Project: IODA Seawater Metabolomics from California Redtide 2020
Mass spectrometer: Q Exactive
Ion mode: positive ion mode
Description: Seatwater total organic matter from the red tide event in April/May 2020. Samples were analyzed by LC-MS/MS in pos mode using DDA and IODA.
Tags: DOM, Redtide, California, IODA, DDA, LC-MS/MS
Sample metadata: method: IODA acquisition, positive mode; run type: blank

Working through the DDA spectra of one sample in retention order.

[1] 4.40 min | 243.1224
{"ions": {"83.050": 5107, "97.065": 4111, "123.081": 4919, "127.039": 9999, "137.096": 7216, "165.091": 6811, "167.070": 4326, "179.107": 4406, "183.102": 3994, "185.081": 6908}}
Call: Ion C12H19O5+, likely [M+H]+ of C12H18O5; structure open.
Peak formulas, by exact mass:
- 185.081 C9H13O4+
- 183.102 C10H15O3+
- 179.107 C11H15O2+
- 167.070 C9H11O3+
- 165.091 C10H13O2+
- 127.039 C6H7O3+
- 97.065 C6H9O+
- 83.050 C5H7O+

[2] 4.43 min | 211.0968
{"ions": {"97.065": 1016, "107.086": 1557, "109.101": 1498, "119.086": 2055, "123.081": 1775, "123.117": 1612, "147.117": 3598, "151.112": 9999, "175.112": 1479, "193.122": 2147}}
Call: The ion is C11H15O4+.
Peak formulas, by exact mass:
- 123.117 C9H15+
- 119.086 C9H11+
- 109.101 C8H13+
- 107.086 C8H11+
- 97.065 C6H9O+

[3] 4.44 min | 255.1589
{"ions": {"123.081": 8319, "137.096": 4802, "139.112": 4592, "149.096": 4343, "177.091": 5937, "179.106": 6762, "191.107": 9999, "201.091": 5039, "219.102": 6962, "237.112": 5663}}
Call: Ion C14H23O4+, likely [M+H]+ of C14H22O4; structure open.
Peak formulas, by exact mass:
- 191.107 C12H15O2+
- 179.106 C11H15O2+
- 177.091 C11H13O2+
- 149.096 C10H13O+
- 139.112 C9H15O+

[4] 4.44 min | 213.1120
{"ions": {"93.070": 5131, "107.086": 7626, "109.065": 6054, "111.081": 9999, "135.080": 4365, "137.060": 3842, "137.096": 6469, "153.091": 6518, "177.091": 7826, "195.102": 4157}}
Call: Ion C11H17O4+, likely [M+H]+ of C11H16O4; structure open.
Peak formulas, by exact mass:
- 195.102 C11H15O3+
- 177.091 C11H13O2+
- 153.091 C9H13O2+
- 137.060 C8H9O2+
- 111.081 C7H11O+
- 109.065 C7H9O+
- 107.086 C8H11+
- 93.070 C7H9+

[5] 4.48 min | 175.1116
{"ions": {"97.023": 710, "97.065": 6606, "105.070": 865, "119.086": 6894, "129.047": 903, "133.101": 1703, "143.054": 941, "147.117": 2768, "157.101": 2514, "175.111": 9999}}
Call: The ion is C12H15O+.
Peak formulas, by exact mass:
- 175.111 precursor
- 157.101 C12H13+
- 147.117 C11H15+
- 119.086 C9H11+
- 105.070 C8H9+
- 97.065 C6H9O+

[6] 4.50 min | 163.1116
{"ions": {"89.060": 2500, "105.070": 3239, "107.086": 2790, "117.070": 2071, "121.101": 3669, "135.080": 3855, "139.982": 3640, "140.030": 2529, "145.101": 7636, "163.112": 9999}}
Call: The ion is C11H15O+.
Peak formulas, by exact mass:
- 163.112 precursor
- 145.101 C11H13+
- 117.070 C9H9+
- 107.086 C8H11+
- 105.070 C8H9+

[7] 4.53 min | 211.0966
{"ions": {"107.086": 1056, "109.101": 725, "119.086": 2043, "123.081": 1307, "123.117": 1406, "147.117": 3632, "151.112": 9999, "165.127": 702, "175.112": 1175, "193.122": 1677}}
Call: The ion is C11H15O4+.
Peak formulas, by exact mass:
- 123.117 C9H15+
- 119.086 C9H11+
- 109.101 C8H13+
- 107.086 C8H11+

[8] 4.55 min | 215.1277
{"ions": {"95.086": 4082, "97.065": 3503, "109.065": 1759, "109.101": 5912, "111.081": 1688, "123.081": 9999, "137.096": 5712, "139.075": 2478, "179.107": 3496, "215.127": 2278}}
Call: The ion is C11H19O4+.
Peak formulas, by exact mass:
- 215.127 precursor
- 179.107 C11H15O2+
- 139.075 C8H11O2+
- 111.081 C7H11O+
- 109.101 C8H13+
- 109.065 C7H9O+
- 97.065 C6H9O+
- 95.086 C7H11+

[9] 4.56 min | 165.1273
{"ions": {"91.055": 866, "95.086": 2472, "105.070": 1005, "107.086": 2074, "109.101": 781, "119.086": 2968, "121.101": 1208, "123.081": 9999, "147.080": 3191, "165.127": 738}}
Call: The ion is C11H17O+.
Peak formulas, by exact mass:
- 165.127 precursor
- 119.086 C9H11+
- 109.101 C8H13+
- 107.086 C8H11+
- 105.070 C8H9+
- 95.086 C7H11+
- 91.055 C7H7+

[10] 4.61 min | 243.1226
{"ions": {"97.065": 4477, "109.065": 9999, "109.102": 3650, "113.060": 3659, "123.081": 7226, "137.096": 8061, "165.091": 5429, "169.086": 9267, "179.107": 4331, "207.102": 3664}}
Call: The ion is C12H19O5+.
Peak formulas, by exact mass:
- 207.102 C12H15O3+
- 179.107 C11H15O2+
- 169.086 C9H13O3+
- 165.091 C10H13O2+
- 113.060 C6H9O2+
- 109.102 C8H13+
- 109.065 C7H9O+
- 97.065 C6H9O+

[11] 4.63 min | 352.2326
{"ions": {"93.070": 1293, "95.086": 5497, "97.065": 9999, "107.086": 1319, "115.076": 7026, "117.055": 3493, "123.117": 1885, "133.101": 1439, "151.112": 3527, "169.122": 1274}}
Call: Ion C16H34NO7+, likely [M+NH4]+ of C16H30O7; structure open.
Peak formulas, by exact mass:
- 169.122 C10H17O2+
- 151.112 C10H15O+
- 123.117 C9H15+
- 117.055 C5H9O3+
- 115.076 C6H11O2+
- 107.086 C8H11+
- 97.065 C6H9O+
- 95.086 C7H11+
- 93.070 C7H9+

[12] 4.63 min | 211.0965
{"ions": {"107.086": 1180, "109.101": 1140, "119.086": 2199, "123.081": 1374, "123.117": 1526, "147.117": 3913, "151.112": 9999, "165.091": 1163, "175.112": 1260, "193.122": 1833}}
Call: The ion is C11H15O4+.
Peak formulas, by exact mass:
- 165.091 C10H13O2+
- 123.117 C9H15+
- 119.086 C9H11+
- 109.101 C8H13+
- 107.086 C8H11+

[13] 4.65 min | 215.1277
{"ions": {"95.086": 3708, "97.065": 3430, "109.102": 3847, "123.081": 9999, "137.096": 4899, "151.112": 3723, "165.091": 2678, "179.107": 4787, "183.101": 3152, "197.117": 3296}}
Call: The ion is C11H19O4+.
Peak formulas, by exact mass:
- 197.117 C11H17O3+
- 183.101 C10H15O3+
- 179.107 C11H15O2+
- 165.091 C10H13O2+
- 151.112 C10H15O+
- 109.102 C8H13+
- 97.065 C6H9O+
- 95.086 C7H11+

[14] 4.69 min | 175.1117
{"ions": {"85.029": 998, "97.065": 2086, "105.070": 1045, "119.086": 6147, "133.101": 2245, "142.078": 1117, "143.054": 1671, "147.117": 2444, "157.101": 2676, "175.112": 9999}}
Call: The ion is C12H15O+.
Peak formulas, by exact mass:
- 175.112 precursor
- 157.101 C12H13+
- 147.117 C11H15+
- 142.078 C11H10+•
- 119.086 C9H11+
- 105.070 C8H9+
- 97.065 C6H9O+

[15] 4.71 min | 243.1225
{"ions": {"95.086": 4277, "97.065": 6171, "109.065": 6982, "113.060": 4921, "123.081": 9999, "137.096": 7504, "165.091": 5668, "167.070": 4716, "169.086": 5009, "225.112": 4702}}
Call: The ion is C12H19O5+.
Peak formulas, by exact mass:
- 169.086 C9H13O3+
- 167.070 C9H11O3+
- 165.091 C10H13O2+
- 113.060 C6H9O2+
- 109.065 C7H9O+
- 97.065 C6H9O+
- 95.086 C7H11+

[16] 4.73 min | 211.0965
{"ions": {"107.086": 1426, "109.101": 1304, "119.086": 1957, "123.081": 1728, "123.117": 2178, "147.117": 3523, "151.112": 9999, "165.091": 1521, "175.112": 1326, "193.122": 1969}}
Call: The ion is C11H15O4+.
Peak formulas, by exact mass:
- 165.091 C10H13O2+
- 123.117 C9H15+
- 119.086 C9H11+
- 109.101 C8H13+
- 107.086 C8H11+

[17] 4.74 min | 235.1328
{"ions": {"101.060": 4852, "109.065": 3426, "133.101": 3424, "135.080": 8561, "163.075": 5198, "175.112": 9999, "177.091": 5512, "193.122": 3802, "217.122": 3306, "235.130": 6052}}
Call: The ion is C14H19O3+.
Peak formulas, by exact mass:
- 193.122 C12H17O2+
- 177.091 C11H13O2+
- 175.112 C12H15O+
- 163.075 C10H11O2+
- 109.065 C7H9O+
- 101.060 C5H9O2+

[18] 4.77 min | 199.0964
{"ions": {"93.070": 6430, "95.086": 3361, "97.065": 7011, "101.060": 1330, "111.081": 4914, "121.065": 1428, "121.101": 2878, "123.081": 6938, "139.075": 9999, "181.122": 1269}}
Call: The ion is C10H15O4+.
Peak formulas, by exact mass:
- 139.075 C8H11O2+
- 121.065 C8H9O+
- 111.081 C7H11O+
- 101.060 C5H9O2+
- 97.065 C6H9O+
- 95.086 C7H11+
- 93.070 C7H9+

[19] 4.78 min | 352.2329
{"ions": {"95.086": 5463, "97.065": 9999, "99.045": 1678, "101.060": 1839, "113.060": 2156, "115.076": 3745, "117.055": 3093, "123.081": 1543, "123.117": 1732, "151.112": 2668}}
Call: Ion C16H34NO7+, likely [M+NH4]+ of C16H30O7; structure open.
Peak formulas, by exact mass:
- 151.112 C10H15O+
- 123.117 C9H15+
- 117.055 C5H9O3+
- 115.076 C6H11O2+
- 113.060 C6H9O2+
- 101.060 C5H9O2+
- 99.045 C5H7O2+
- 97.065 C6H9O+
- 95.086 C7H11+

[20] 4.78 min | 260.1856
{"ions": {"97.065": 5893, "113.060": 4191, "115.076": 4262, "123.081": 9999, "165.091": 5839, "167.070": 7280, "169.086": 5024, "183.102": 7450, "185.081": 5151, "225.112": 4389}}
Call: Ion C13H26NO4+, likely [M+NH4]+ of C13H22O4; structure open.
Peak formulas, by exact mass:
- 183.102 C10H15O3+
- 165.091 C10H13O2+
- 115.076 C6H11O2+
- 113.060 C6H9O2+
- 97.065 C6H9O+

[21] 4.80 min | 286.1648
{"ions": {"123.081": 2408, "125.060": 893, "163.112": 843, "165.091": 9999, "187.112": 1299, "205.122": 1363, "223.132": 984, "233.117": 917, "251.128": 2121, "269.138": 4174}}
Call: Ion C14H24NO5+, likely [M+NH4]+ of C14H20O5; structure open.
Peak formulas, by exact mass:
- 269.138 C14H21O5+
- 251.128 C14H19O4+
- 233.117 C14H17O3+
- 205.122 C13H17O2+
- 187.112 C13H15O+
- 165.091 C10H13O2+
- 163.112 C11H15O+
- 125.060 C7H9O2+

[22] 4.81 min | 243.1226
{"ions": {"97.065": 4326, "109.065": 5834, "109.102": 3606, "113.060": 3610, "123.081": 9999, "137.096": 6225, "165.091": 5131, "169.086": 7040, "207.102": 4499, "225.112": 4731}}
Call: The ion is C12H19O5+.
Peak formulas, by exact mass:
- 225.112 C12H17O4+
- 207.102 C12H15O3+
- 169.086 C9H13O3+
- 165.091 C10H13O2+
- 113.060 C6H9O2+
- 109.102 C8H13+
- 109.065 C7H9O+
- 97.065 C6H9O+

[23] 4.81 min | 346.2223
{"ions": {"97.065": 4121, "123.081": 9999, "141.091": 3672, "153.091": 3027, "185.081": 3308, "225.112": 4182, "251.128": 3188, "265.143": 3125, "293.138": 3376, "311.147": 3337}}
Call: Ion C17H32NO6+, likely [M+NH4]+ of C17H28O6; structure open.
Peak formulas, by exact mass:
- 265.143 C15H21O4+
- 251.128 C14H19O4+
- 185.081 C9H13O4+
- 153.091 C9H13O2+
- 141.091 C8H13O2+
- 97.065 C6H9O+

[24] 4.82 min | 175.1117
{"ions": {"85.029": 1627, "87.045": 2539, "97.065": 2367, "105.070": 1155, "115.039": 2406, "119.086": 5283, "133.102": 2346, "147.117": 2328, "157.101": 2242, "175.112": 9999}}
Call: The ion is C12H15O+.
Peak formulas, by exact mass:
- 175.112 precursor
- 157.101 C12H13+
- 147.117 C11H15+
- 119.086 C9H11+
- 105.070 C8H9+
- 97.065 C6H9O+

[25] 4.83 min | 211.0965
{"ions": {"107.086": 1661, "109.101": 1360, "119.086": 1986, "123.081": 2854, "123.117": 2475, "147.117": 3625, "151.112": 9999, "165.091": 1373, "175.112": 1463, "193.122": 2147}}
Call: The ion is C11H15O4+.
Peak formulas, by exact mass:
- 165.091 C10H13O2+
- 123.117 C9H15+
- 119.086 C9H11+
- 109.101 C8H13+
- 107.086 C8H11+

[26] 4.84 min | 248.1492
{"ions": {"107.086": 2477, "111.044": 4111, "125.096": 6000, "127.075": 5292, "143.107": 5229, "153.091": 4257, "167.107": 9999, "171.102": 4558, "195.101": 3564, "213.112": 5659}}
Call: The ion is C11H22NO5+.
Peak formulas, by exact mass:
- 213.112 C11H17O4+
- 195.101 C11H15O3+
- 171.102 C9H15O3+
- 167.107 C10H15O2+
- 153.091 C9H13O2+
- 143.107 C8H15O2+
- 127.075 C7H11O2+
- 125.096 C8H13O+
- 111.044 C6H7O2+
- 107.086 C8H11+

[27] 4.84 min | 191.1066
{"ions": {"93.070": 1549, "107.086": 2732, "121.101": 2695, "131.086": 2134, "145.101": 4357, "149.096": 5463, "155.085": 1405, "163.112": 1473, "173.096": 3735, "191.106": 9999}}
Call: The ion is C12H15O2+.
Peak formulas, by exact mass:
- 191.106 precursor
- 173.096 C12H13O+
- 163.112 C11H15O+
- 155.085 C12H11+
- 149.096 C10H13O+
- 145.101 C11H13+
- 131.086 C10H11+
- 107.086 C8H11+
- 93.070 C7H9+

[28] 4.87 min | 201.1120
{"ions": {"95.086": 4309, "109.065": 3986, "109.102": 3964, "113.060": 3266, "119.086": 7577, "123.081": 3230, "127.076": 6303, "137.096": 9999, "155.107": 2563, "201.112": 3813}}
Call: The ion is C10H17O4+.
Peak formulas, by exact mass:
- 201.112 precursor
- 155.107 C9H15O2+
- 127.076 C7H11O2+
- 119.086 C9H11+
- 113.060 C6H9O2+
- 109.102 C8H13+
- 109.065 C7H9O+
- 95.086 C7H11+

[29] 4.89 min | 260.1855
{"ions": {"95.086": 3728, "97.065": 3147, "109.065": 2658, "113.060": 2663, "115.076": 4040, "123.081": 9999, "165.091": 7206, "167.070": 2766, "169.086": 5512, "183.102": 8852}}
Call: Ion C13H26NO4+, likely [M+NH4]+ of C13H22O4; structure open.
Peak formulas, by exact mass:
- 183.102 C10H15O3+
- 165.091 C10H13O2+
- 115.076 C6H11O2+
- 113.060 C6H9O2+
- 109.065 C7H9O+
- 97.065 C6H9O+
- 95.086 C7H11+

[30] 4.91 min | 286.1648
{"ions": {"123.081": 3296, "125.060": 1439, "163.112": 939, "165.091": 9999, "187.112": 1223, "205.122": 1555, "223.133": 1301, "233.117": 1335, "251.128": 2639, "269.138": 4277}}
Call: Ion C14H24NO5+, likely [M+NH4]+ of C14H20O5; structure open.
Peak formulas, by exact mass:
- 269.138 C14H21O5+
- 251.128 C14H19O4+
- 233.117 C14H17O3+
- 223.133 C13H19O3+
- 205.122 C13H17O2+
- 187.112 C13H15O+
- 165.091 C10H13O2+
- 163.112 C11H15O+
- 125.060 C7H9O2+

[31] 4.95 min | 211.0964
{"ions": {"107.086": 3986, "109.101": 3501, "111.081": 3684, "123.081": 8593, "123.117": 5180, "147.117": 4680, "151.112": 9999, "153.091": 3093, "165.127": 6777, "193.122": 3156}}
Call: The ion is C11H15O4+.
Peak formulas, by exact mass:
- 153.091 C9H13O2+
- 123.117 C9H15+
- 111.081 C7H11O+
- 109.101 C8H13+
- 107.086 C8H11+

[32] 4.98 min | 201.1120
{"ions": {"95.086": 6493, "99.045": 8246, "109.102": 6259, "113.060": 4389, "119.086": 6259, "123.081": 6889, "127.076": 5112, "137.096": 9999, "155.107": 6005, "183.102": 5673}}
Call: The ion is C10H17O4+.
Peak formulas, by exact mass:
- 183.102 C10H15O3+
- 155.107 C9H15O2+
- 127.076 C7H11O2+
- 119.086 C9H11+
- 113.060 C6H9O2+
- 109.102 C8H13+
- 99.045 C5H7O2+
- 95.086 C7H11+

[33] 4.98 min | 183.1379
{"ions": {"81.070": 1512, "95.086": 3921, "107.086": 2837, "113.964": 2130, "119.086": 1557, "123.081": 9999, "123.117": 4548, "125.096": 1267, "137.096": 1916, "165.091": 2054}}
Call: Ion C11H19O2+, likely [M+H]+ of C11H18O2; structure open.
Peak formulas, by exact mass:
- 125.096 C8H13O+
- 123.117 C9H15+
- 119.086 C9H11+
- 107.086 C8H11+
- 95.086 C7H11+
- 81.070 C6H9+

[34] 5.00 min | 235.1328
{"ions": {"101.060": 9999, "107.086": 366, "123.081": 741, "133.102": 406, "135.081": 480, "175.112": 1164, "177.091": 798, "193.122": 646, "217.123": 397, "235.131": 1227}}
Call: The ion is C14H19O3+.
Peak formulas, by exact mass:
- 235.131 precursor
- 193.122 C12H17O2+
- 177.091 C11H13O2+
- 175.112 C12H15O+
- 101.060 C5H9O2+

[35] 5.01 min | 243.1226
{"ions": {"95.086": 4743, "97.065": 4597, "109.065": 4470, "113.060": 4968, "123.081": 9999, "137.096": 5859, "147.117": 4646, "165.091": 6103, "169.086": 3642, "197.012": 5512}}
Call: Ion C12H19O5+, likely [M+H]+ of C12H18O5; structure open.
Peak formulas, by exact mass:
- 169.086 C9H13O3+
- 165.091 C10H13O2+
- 147.117 C11H15+
- 113.060 C6H9O2+
- 109.065 C7H9O+
- 97.065 C6H9O+
- 95.086 C7H11+

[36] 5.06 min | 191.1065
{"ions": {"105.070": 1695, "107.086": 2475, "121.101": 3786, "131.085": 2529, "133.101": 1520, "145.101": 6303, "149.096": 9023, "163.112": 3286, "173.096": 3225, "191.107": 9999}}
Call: The ion is C12H15O2+.
Peak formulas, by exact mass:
- 191.107 precursor
- 173.096 C12H13O+
- 163.112 C11H15O+
- 149.096 C10H13O+
- 145.101 C11H13+
- 131.085 C10H11+
- 107.086 C8H11+
- 105.070 C8H9+

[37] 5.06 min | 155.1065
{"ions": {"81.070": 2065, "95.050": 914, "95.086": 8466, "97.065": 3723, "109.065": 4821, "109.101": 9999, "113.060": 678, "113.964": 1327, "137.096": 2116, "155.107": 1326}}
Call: The ion is C9H15O2+.
Peak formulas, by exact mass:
- 155.107 precursor
- 113.060 C6H9O2+
- 109.101 C8H13+
- 109.065 C7H9O+
- 97.065 C6H9O+
- 95.086 C7H11+
- 95.050 C6H7O+
- 81.070 C6H9+

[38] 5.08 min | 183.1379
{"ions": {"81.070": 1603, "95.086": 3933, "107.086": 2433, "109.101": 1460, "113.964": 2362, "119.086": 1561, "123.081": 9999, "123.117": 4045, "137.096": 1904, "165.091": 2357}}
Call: Ion C11H19O2+, likely [M+H]+ of C11H18O2; structure open.
Peak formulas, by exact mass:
- 123.117 C9H15+
- 119.086 C9H11+
- 109.101 C8H13+
- 107.086 C8H11+
- 95.086 C7H11+
- 81.070 C6H9+
